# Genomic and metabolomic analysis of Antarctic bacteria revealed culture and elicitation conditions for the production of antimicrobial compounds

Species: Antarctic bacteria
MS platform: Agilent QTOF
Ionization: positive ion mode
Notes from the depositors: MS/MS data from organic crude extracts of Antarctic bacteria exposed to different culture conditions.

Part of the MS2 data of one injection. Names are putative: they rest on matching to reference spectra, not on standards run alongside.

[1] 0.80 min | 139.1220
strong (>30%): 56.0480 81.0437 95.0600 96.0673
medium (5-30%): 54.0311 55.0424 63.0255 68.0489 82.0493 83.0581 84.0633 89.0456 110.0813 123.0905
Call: Likely formula C8H14N2 ([M+H]+, ion C8H15N2+). Likely class: Azoles. (p = 0.94).
Possible structures (probability): 10% 1-methyl-5-(2-methylpropyl)imidazole, CC(C)Cc1cncn1C as [M+H]+; 8% C4mim, CCCCn1cc[n+](C)c1 as [M]+; 82% none of these
Annotated peaks: 56.0480 = C3H6N+; 68.0489 = C4H6N+; 81.0437 = C4H5N2+; 95.0600 = C5H7N2+; 123.0905 = C7H11N2+

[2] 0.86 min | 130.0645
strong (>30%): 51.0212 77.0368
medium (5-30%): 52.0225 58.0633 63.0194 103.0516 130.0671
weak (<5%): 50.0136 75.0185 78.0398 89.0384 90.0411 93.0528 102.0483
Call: Ion formula C9H8N+; adduct and structure open. (p = 1.00).
Annotated peaks: 51.0212 = C4H3+; 77.0368 = C6H5+; 89.0384 = C7H5+

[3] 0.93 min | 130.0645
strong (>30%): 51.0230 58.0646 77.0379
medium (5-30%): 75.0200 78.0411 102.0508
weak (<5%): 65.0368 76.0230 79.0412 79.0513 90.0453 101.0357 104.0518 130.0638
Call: Ion formula C9H8N+; adduct and structure open. (p = 1.00).
Annotated peaks: 51.0230 = C4H3+; 65.0368 = C5H5+; 77.0379 = C6H5+; 130.0638 = precursor

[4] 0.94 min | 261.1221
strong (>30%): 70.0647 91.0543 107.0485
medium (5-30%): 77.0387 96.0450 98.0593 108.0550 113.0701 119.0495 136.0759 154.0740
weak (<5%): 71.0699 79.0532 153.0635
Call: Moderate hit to cyclo(tyrosyl-prolyl), O=C1C(Cc2ccc(O)cc2)N=C(O)C2CCCN12; C14H16N2O3 as [M+H]+. The formula is firmer than the structure. (Carboxylic acids and derivatives).
Annotated peaks: 70.0647 = C4H8N+; 77.0387 = C6H5+; 79.0532 = C6H7+; 91.0543 = C7H7+; 96.0450 = C5H6NO+; 98.0593 = C5H8NO+; 107.0485 = C7H7O+; 113.0701 = C5H9N2O+; 119.0495 = C8H7O+; 136.0759 = C8H10NO+

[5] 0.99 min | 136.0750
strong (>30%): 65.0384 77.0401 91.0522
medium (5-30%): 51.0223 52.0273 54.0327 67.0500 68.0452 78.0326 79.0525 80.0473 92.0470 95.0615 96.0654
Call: Ion formula C8H10NO+; adduct and structure open. (p = 1.00).
Annotated peaks: 51.0223 = C4H3+; 54.0327 = C3H4N+; 65.0384 = C5H5+; 78.0326 = C5H4N+; 79.0525 = C6H7+

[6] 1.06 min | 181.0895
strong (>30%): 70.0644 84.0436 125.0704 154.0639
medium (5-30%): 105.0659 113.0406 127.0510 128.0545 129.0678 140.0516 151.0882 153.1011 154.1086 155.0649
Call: Not annotated.

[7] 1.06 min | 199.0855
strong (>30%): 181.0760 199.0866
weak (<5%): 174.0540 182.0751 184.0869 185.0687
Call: Likely formula C12H10N2O ([M+H]+, ion C12H11N2O+). (p = 0.98).
Possible structures for C12H10N2O [M+H]+ (probability): 34% 4-Nitrosodiphenylamine, O=Nc1ccc(Nc2ccccc2)cc1; 6% OCc1nccc2c1[nH]c1ccccc12; 60% none of these
Annotated peaks: 181.0760 = C12H9N2+; 185.0687 = C11H9N2O+; 199.0866 = precursor

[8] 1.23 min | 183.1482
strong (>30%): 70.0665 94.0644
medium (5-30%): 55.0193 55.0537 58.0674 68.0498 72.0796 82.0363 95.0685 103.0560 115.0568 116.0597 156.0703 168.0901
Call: Likely formula C10H18N2O ([M+H]+, ion C10H19N2O+). (p = 0.91).
Annotated peaks: 55.0537 = C4H7+; 68.0498 = C4H6N+; 70.0665 = C4H8N+; 72.0796 = C4H10N+; 94.0644 = C6H8N+

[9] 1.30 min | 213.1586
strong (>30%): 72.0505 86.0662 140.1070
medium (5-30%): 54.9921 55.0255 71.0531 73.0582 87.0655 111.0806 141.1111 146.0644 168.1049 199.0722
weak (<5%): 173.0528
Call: Not annotated.

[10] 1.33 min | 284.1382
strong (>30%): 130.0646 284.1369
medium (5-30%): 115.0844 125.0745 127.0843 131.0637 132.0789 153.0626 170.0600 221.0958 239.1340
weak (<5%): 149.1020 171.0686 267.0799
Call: [M+H]+, C16H17N3O2, O=C1NC(Cc2c[nH]c3ccccc23)C(=O)N2CCCC12, cyclo(L-Trp-L-Pro) [level 2]. Belongs to Organic acids and derivatives > Carboxylic acids and derivatives.
Annotated peaks: 130.0646 = C9H8N+ indolylmethyl (quinolinium); 132.0789 = C9H10N+; 170.0600 = C11H8NO+; 284.1369 = precursor

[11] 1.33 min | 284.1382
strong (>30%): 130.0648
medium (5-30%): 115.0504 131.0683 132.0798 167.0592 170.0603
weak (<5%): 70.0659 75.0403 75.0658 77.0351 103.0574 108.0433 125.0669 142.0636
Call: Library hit: cyclo(L-Trp-L-Pro); C16H17N3O2; [M+H]+; O=C1NC(Cc2c[nH]c3ccccc23)C(=O)N2CCCC12.
Annotated peaks: 115.0504 = C4H7N2O2+; 130.0648 = C9H8N+ indolylmethyl (quinolinium); 132.0798 = C9H10N+; 142.0636 = C10H8N+; 170.0603 = C11H8NO+

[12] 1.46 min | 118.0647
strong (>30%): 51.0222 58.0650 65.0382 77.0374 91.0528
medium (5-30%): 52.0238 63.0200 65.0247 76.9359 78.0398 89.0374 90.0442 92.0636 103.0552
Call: Ion formula C8H8N+; adduct and structure open. (p = 0.91).
Annotated peaks: 51.0222 = C4H3+; 65.0382 = C5H5+; 77.0374 = C6H5+; 89.0374 = C7H5+; 91.0528 = C7H7+

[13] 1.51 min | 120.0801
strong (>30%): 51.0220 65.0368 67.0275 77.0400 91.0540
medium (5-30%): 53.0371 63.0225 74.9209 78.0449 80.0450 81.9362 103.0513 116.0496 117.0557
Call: Ion formula C8H10N+; adduct and structure open. (p = 0.92).
Annotated peaks: 51.0220 = C4H3+; 53.0371 = C4H5+; 63.0225 = C5H3+; 65.0368 = C5H5+; 91.0540 = C7H7+

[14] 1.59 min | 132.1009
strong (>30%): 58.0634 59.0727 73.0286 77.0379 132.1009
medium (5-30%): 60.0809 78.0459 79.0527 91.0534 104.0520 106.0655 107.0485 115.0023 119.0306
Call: Ion formula C6H14NO2+; adduct and structure open. (p = 1.00).
Possible structures (probability): 18% (2-hydroxy-3-oxopropyl)-trimethylazanium, C[N+](C)(C)CC(O)C=O as [M]+; 14% Beta-alanine betaine, C[N+](C)(C)CCC(=O)[O-] as [M+H]+; 68% none of these
Annotated peaks: 58.0634 = C3H8N+; 60.0809 = C3H10N+; 73.0286 = C3H5O2+; 79.0527 = C6H7+; 132.1009 = precursor

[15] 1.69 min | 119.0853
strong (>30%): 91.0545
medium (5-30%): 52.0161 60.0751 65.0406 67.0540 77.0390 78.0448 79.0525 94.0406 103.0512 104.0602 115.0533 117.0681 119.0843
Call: Ion formula C9H11+; adduct and structure open. (p = 1.00).
Annotated peaks: 67.0540 = C5H7+; 77.0390 = C6H5+; 79.0525 = C6H7+; 91.0545 = C7H7+; 119.0843 = precursor

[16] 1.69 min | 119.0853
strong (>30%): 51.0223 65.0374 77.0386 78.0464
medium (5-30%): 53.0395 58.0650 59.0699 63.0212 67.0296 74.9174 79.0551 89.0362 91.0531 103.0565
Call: Ion formula C9H11+; adduct and structure open. (p = 0.99).
Annotated peaks: 51.0223 = C4H3+; 53.0395 = C4H5+; 63.0212 = C5H3+; 65.0374 = C5H5+; 77.0386 = C6H5+; 79.0551 = C6H7+; 91.0531 = C7H7+

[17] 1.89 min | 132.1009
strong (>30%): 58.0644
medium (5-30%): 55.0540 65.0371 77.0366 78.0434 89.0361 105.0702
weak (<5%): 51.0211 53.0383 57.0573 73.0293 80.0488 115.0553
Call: Ion formula C6H14NO2+; adduct and structure open. (p = 1.00).
Possible structures (probability): 28% Alanine betaine, CC(C(=O)[O-])[N+](C)(C)C as [M+H]+; 7% (2-methoxy-2-oxoethyl)-trimethylazanium, COC(=O)C[N+](C)(C)C as [M]+; 4% Beta-alanine betaine, C[N+](C)(C)CCC(=O)[O-] as [M+H]+; 4% (3-hydroxy-2-oxopropyl)-trimethylazanium, C[N+](C)(C)CC(=O)CO as [M]+; 57% none of these
Annotated peaks: 55.0540 = C4H7+; 58.0644 = C3H8N+; 65.0371 = C5H5+

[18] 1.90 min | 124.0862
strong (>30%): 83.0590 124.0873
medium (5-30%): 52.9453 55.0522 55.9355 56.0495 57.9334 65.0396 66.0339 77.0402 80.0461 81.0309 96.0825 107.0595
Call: Ion formula C6H10N3+; adduct and structure open. (p = 0.99).
Annotated peaks: 56.0495 = C3H6N+; 65.0396 = C5H5+; 66.0339 = C4H4N+; 83.0590 = C4H7N2+; 107.0595 = C6H7N2+; 124.0873 = precursor

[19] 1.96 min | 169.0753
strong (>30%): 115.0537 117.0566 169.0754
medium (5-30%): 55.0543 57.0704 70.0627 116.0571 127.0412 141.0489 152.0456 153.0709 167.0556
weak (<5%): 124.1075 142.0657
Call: Ion formula C11H9N2+; adduct and structure open. Likely class: Indoles and derivatives. Possibly formed in the source. (p = 0.99).
Annotated peaks: 115.0537 = C9H7+; 142.0657 = C10H8N+; 169.0754 = precursor

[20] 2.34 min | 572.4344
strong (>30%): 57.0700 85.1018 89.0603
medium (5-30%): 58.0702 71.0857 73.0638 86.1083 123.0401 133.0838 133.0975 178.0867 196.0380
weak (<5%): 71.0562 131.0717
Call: Likely formula C28H58O10 ([M+NH4]+, ion C28H62NO10+). Likely class: Organooxygen compounds. (p = 0.94).
Possible structures for C28H58O10 [M+NH4]+ (probability): 53% CCCCCCCCCCOCCOCCOCCOCCOCCOCCOCCOCCOCCO; 4% CC(C)CCCCCCCOCCOCCOCCOCCOCCOCCOCCOCCOCCO; 43% none of these
Annotated peaks: 57.0700 = C4H9+; 71.0857 = C5H11+; 73.0638 = C4H9O+; 85.1018 = C6H13+; 89.0603 = C4H9O2+; 178.0867 = C10H12NO2+
